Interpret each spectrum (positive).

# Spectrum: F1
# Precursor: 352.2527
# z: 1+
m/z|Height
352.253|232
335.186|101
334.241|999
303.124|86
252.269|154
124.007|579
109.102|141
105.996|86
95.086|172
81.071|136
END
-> Likely formula C17H37NO4S ([M+H]+, ion C17H38NO4S+). Eluted at 5.3 min.
Structure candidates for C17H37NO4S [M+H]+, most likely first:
- Capnine, CC(C)CCCCCCCCCCCC(O)C(N)CS(=O)(=O)O: 0.30
- CCCCCCCCCCCCCCC(O)C(N)CS(=O)(=O)O (in silico): 0.08
- none of these: 0.62
Fragment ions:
- 81.071 C6H9+
- 95.086 C7H11+
- 105.996 C2H4NO2S+
- 109.102 C8H13+
- 124.007 C2H6NO3S+
- 252.269 C17H34N+
- 334.241 C17H36NO3S+
- 352.253 C17H38NO4S+ (precursor)

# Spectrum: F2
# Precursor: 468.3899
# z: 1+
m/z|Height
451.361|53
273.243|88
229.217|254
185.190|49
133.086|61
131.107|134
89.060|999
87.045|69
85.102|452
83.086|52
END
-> Likely formula C24H50O7 ([M+NH4]+, ion C24H54NO7+). Eluted at 6.9 min.
Fragment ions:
- 83.086 C6H11+
- 85.102 C6H13+
- 87.045 C4H7O2+
- 131.107 C7H15O2+
- 185.190 C12H25O+
- 229.217 C14H29O2+

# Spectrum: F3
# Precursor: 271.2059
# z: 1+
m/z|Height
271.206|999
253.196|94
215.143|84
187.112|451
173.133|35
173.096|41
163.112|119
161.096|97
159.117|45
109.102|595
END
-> Composition C19H27O+; not identified further. Eluted at 7.7 min.
Fragment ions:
- 109.102 C8H13+
- 159.117 C12H15+
- 161.096 C11H13O+
- 163.112 C11H15O+
- 173.096 C12H13O+
- 173.133 C13H17+
- 187.112 C13H15O+
- 215.143 C15H19O+
- 253.196 C19H25+
- 271.206 C19H27O+ (precursor)

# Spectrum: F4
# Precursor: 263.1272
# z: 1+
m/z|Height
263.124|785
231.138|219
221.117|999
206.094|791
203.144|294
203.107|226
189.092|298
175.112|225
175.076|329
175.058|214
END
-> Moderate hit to Ethanone, 1-(5,8-dimethoxy-2,2-dimethyl-2H-1-benzopyran-6-yl)-, COc1cc(C(C)=O)c(OC)c2c1OC(C)(C)C=C2; C15H18O4 as [M+H]+. The formula is firmer than the structure. Eluted at 5.4 min.
Fragment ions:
- 175.076 C11H11O2+
- 189.092 C12H13O2+
- 203.107 C13H15O2+
- 206.094 C12H14O3+•
- 221.117 C13H17O3+

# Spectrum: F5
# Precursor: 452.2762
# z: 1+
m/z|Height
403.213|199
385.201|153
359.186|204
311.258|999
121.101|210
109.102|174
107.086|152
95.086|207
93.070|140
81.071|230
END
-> LPE 16:1, C21H42NO7P, [M+H]+; lysophosphatidylethanolamine by its class-specific fragments. Eluted at 5.2 min.
Fragment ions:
- 81.071 C6H9+
- 93.070 C7H9+
- 95.086 C7H11+
- 107.086 C8H11+
- 109.102 C8H13+
- 121.101 C9H13+
- 311.258 C19H35O3+

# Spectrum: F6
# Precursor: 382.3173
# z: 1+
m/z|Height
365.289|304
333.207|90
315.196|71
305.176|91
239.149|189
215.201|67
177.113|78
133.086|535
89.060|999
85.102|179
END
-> Likely formula C19H40O6 ([M+NH4]+, ion C19H44NO6+). Eluted at 5.6 min.
Structure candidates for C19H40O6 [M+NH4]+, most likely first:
- 3,6,9,12,15-Pentaoxatetracosan-1-ol, CCCCCCCCCOCCOCCOCCOCCOCCO: 0.30
- CC(C)CCCCCCOCCOCCOCCOCCOCCO: 0.05
- CCCCCC(C)CCOCCOCCOCCOCCOCCO: 0.03
- none of these: 0.62
Fragment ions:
- 85.102 C6H13+
- 89.060 C4H9O2+
- 133.086 C6H13O3+
- 177.113 C8H17O4+
- 239.149 C10H23O6+
- 365.289 C19H41O6+

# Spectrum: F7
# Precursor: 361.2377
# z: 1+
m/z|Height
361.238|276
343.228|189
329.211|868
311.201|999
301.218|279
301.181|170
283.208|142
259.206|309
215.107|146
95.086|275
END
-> Composition C22H33O4+; not identified further. Eluted at 6.4 min.
Fragment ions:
- 95.086 C7H11+
- 215.107 C14H15O2+
- 259.206 C18H27O+
- 283.208 C20H27O+
- 301.181 C19H25O3+
- 301.218 C20H29O2+
- 311.201 C21H27O2+
- 329.211 C21H29O3+
- 343.228 C22H31O3+
- 361.238 C22H33O4+ (precursor)

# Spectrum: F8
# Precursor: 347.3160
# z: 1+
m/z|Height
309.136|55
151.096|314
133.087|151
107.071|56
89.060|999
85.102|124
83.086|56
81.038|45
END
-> Composition C20H43O4+; not identified further. Eluted at 8.6 min.
Fragment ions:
- 83.086 C6H11+
- 85.102 C6H13+
- 107.071 C4H11O3+
- 151.096 C6H15O4+

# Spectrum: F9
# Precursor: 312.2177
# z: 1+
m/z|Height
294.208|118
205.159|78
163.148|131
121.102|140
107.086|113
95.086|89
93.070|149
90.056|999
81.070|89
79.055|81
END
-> Composition C17H30NO4+; not identified further. Class: Carboxylic acids and derivatives. Eluted at 5.2 min.
Fragment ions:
- 79.055 C6H7+
- 81.070 C6H9+
- 90.056 C3H8NO2+
- 93.070 C7H9+
- 95.086 C7H11+
- 107.086 C8H11+
- 121.102 C9H13+
- 163.148 C12H19+
- 205.159 C14H21O+
- 294.208 C17H28NO3+

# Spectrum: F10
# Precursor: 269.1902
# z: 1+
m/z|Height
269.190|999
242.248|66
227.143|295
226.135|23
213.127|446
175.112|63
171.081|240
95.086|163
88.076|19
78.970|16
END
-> Composition C19H25O+; not identified further. Eluted at 7.3 min.
Fragment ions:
- 95.086 C7H11+
- 171.081 C12H11O+
- 175.112 C12H15O+
- 213.127 C15H17O+
- 227.143 C16H19O+
- 269.190 C19H25O+ (precursor)

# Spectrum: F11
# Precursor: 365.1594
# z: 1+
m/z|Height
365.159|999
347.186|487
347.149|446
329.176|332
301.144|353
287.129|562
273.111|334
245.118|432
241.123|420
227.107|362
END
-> Composition C19H25O7+; not identified further. Eluted at 4.0 min.
Fragment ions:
- 227.107 C15H15O2+
- 241.123 C16H17O2+
- 245.118 C15H17O3+
- 287.129 C17H19O4+
- 301.144 C18H21O4+
- 347.149 C19H23O6+
- 365.159 C19H25O7+ (precursor)

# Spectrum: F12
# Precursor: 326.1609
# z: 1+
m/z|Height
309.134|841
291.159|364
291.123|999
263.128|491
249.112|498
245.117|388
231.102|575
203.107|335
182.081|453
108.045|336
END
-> Composition C16H24NO6+; not identified further. Eluted at 3.9 min.
Fragment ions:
- 182.081 C9H12NO3+
- 203.107 C13H15O2+
- 231.102 C14H15O3+
- 245.117 C15H17O3+
- 249.112 C14H17O4+
- 263.128 C15H19O4+
- 291.123 C16H19O5+
- 309.134 C16H21O6+

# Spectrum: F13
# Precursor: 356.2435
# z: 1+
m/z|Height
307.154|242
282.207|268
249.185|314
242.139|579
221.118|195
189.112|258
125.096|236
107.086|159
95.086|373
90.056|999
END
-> Likely formula C19H33NO5 ([M+H]+, ion C19H34NO5+). Eluted at 5.1 min.
Fragment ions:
- 90.056 C3H8NO2+
- 95.086 C7H11+
- 107.086 C8H11+
- 125.096 C8H13O+
- 189.112 C9H17O4+
- 242.139 C12H20NO4+
- 249.185 C16H25O2+
- 282.207 C16H28NO3+

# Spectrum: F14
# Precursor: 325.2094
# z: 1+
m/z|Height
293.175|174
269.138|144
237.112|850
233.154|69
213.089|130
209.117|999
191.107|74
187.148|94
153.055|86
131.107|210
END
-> Unassigned. Eluted at 5.9 min.

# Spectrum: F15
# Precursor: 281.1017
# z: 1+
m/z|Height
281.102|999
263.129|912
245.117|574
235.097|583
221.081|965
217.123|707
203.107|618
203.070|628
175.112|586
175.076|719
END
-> Composition C14H17O6+; not identified further. Eluted at 3.5 min.
Fragment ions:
- 175.076 C11H11O2+
- 175.112 C12H15O+
- 203.070 C12H11O3+
- 203.107 C13H15O2+
- 221.081 C12H13O4+
- 235.097 C13H15O4+
- 281.102 C14H17O6+ (precursor)

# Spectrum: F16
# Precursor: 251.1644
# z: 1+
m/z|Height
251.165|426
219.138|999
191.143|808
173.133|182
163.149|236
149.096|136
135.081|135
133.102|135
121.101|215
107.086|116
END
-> Level 3: related to the [M+H]+ ion of Methyl jasmonate, CCC=CCC1C(=O)CCC1CC(=O)OC, with +C2H2 (+26.0157 Da). Formula C15H22O3, [M+H]+. Treat the relationship as a lead only. Eluted at 5.7 min.
Fragment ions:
- 107.086 C8H11+
- 121.101 C9H13+
- 133.102 C10H13+
- 135.081 C9H11O+
- 149.096 C10H13O+
- 173.133 C13H17+
- 191.143 C13H19O+
- 219.138 C14H19O2+
- 251.165 C15H23O3+ (precursor)

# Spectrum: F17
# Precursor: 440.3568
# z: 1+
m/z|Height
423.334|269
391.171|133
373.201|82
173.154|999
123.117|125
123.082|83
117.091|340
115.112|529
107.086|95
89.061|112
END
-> Likely formula C22H46O7 ([M+NH4]+, ion C22H50NO7+). Eluted at 5.7 min.
Structure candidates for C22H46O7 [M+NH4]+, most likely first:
- CCCCOCC(C)OCC(C)OCC(C)OCC(C)OCC(C)OCC(C)O: 0.21
- CCCCOC(C)COC(C)COC(C)COC(C)COC(C)COC(C)CO: 0.07
- none of these: 0.72
Fragment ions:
- 89.061 C4H9O2+
- 107.086 C8H11+
- 115.112 C7H15O+
- 117.091 C6H13O2+
- 123.082 C8H11O+
- 123.117 C9H15+
- 173.154 C10H21O2+
- 423.334 C22H47O7+

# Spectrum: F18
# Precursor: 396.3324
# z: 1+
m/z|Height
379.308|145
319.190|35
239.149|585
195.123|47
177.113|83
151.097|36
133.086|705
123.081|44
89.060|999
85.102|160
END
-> Likely formula C20H42O6 ([M+NH4]+, ion C20H46NO6+). Eluted at 6.1 min.
Structure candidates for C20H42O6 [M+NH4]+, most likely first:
- 2-[2-[2-[2-(2-decoxyethoxy)ethoxy]ethoxy]ethoxy]ethanol, CCCCCCCCCCOCCOCCOCCOCCOCCO: 0.52
- CCCCC(C)CCCCOCCOCCOCCOCCOCCO: 0.06
- CCCCCCC(C)CCOCCOCCOCCOCCOCCO: 0.05
- CC(C)CCCCCCCOCCOCCOCCOCCOCCO: 0.04
- CCCCCC(C)CCCOCCOCCOCCOCCOCCO: 0.04
- none of these: 0.29
Fragment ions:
- 85.102 C6H13+
- 89.060 C4H9O2+
- 123.081 C8H11O+
- 133.086 C6H13O3+
- 177.113 C8H17O4+
- 195.123 C8H19O5+
- 239.149 C10H23O6+
- 379.308 C20H43O6+

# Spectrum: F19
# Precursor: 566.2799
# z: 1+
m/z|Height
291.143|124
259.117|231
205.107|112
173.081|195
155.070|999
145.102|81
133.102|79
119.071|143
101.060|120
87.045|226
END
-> Likely formula C25H40O13 ([M+NH4]+, ion C25H44NO13+). Eluted at 5.1 min.
Fragment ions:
- 87.045 C4H7O2+
- 101.060 C5H9O2+
- 119.071 C5H11O3+
- 133.102 C10H13+
- 145.102 C11H13+
- 155.070 C8H11O3+
- 173.081 C8H13O4+
- 205.107 C9H17O5+
- 259.117 C12H19O6+

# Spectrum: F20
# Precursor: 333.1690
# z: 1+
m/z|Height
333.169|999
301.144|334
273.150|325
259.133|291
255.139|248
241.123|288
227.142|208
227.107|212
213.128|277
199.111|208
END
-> No confident match or formula. Eluted at 5.1 min.

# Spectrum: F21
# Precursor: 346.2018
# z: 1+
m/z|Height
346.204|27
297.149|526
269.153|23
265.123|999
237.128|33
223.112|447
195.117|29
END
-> Best ion formula, uncertain: C20H28NO4+. Eluted at 6.3 min.
Fragment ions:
- 265.123 C18H17O2+
- 297.149 C19H21O3+
- 346.204 C20H28NO4+ (precursor)

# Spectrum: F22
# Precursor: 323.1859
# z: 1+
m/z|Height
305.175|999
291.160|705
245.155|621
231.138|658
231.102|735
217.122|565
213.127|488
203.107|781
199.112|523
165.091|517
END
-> Composition C18H27O5+; not identified further. Eluted at 4.9 min.
Fragment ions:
- 165.091 C10H13O2+
- 203.107 C13H15O2+
- 213.127 C15H17O+
- 231.138 C15H19O2+
- 245.155 C16H21O2+
- 291.160 C17H23O4+
- 305.175 C18H25O4+

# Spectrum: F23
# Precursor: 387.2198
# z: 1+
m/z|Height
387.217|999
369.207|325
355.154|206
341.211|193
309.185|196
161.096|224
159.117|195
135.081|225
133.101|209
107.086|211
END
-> Composition C23H31O5+; not identified further. Eluted at 5.1 min.
Fragment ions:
- 107.086 C8H11+
- 133.101 C10H13+
- 135.081 C9H11O+
- 159.117 C12H15+
- 161.096 C11H13O+
- 309.185 C21H25O2+
- 341.211 C22H29O3+
- 369.207 C23H29O4+
- 387.217 C23H31O5+ (precursor)

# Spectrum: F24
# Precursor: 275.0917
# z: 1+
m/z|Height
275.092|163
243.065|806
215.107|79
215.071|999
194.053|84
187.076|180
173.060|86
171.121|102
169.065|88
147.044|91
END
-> Composition C15H15O5+; not identified further. Eluted at 4.1 min.
Fragment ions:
- 147.044 C9H7O2+
- 169.065 C12H9O+
- 173.060 C11H9O2+
- 187.076 C12H11O2+
- 215.071 C13H11O3+
- 243.065 C14H11O4+
- 275.092 C15H15O5+ (precursor)

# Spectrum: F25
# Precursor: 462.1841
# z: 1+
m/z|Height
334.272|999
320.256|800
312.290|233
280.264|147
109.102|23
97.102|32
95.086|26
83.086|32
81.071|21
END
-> No annotation. Eluted at 8.1 min.

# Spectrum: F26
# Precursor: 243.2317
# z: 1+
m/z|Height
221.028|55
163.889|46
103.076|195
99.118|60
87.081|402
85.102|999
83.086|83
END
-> Composition C15H31O2+; not identified further. Eluted at 6.7 min.
Fragment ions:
- 83.086 C6H11+
- 85.102 C6H13+
- 87.081 C5H11O+
- 99.118 C7H15+
- 103.076 C5H11O2+

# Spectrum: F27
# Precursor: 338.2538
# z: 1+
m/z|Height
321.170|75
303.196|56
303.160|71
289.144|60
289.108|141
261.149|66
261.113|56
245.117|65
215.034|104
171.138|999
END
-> Unknown. Eluted at 4.9 min.

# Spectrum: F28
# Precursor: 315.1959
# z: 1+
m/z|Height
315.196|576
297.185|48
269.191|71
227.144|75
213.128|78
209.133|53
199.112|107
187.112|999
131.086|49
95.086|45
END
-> C20H26O3, [M+H]+: 1,4a-dimethyl-9-oxo-7-propan-2-yl-3,4,10,10a-tetrahydro-2H-phenanthrene-1-carboxylic acid or an isomer (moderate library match). CC(C)c1ccc2c(c1)C(=O)CC1C(C)(C(=O)O)CCCC21C. Eluted at 5.9 min.
Fragment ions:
- 131.086 C10H11+
- 187.112 C13H15O+
- 199.112 C14H15O+
- 209.133 C16H17+
- 213.128 C15H17O+
- 227.144 C16H19O+
- 269.191 C19H25O+
- 315.196 C20H27O3+ (precursor)

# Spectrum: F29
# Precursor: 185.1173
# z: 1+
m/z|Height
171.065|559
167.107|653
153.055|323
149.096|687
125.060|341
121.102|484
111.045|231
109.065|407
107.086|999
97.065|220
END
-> Likely formula C10H16O3 ([M+H]+, ion C10H17O3+). Eluted at 3.5 min.
Fragment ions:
- 97.065 C6H9O+
- 107.086 C8H11+
- 109.065 C7H9O+
- 111.045 C6H7O2+
- 121.102 C9H13+
- 125.060 C7H9O2+
- 149.096 C10H13O+
- 167.107 C10H15O2+

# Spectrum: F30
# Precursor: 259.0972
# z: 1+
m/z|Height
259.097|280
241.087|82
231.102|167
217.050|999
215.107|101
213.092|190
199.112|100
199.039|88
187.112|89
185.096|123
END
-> Composition C15H15O4+; not identified further. Eluted at 4.3 min.
Fragment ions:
- 185.096 C13H13O+
- 187.112 C13H15O+
- 199.039 C12H7O3+
- 213.092 C14H13O2+
- 215.107 C14H15O2+
- 217.050 C12H9O4+
- 231.102 C14H15O3+
- 241.087 C15H13O3+
- 259.097 C15H15O4+ (precursor)

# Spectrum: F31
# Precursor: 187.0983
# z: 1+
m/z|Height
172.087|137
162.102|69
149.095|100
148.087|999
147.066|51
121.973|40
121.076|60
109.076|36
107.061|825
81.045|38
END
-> Best ion formula, uncertain: C10H11N4+. Eluted at 11.5 min.
Fragment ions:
- 107.061 C6H7N2+
- 121.076 C7H9N2+
- 147.066 C7H7N4+
- 148.087 C8H10N3+

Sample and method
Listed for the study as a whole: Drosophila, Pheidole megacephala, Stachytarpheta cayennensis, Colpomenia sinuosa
Instrument: Q Exactive
This injection: material: seawater dissolved organic matter; method: C18 reverse phase, positive mode, Q Exactive; latitude and longitude as deposited: 21.62 N, 158.02 W; extract: methanol (100%)
Project: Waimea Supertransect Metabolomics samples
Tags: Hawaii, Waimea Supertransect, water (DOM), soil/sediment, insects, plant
